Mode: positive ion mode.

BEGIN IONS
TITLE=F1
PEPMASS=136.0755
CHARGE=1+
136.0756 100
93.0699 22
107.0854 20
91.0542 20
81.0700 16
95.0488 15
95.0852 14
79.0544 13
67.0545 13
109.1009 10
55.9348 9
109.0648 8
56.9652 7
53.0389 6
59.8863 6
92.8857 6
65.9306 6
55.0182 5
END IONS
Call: The ion is C8H10NO+. RT 3.3 min.
Assigned peaks: 136.0756: C8H10NO+ precursor | 109.0648: C7H9O+ loss of HCN | 95.0488: C6H7O+ loss of C2H3N | 93.0699: C7H9+ loss of HNCO | 91.0542: C7H7+ loss of CH3NO | 81.0700: C6H9+ loss of C2HNO | 79.0544: C6H7+ loss of C2H3NO | 67.0545: C5H7+ loss of C3H3NO | 55.0182: C3H3O+ loss of C5H7N | 53.0389: C4H5+ loss of C4H5NO

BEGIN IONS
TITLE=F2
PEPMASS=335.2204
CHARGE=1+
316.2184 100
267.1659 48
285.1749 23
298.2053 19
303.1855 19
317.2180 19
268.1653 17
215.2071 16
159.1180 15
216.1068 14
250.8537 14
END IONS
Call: Unassigned. RT 3.3 min.

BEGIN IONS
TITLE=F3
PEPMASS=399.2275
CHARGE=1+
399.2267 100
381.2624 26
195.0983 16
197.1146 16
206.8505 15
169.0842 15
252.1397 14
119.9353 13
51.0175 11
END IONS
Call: No confident match or formula. RT 3.3 min.

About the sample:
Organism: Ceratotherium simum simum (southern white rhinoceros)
Acquired on: Q Exactive
This injection: material: feces; sex: male; health: healthy; extract: methanol-water (1:1); method: C18 reverse phase, positive ESI, Q Exactive
Project: SD Zoo - Rhino fecal samples 2019
Keywords: Rhino, fecal
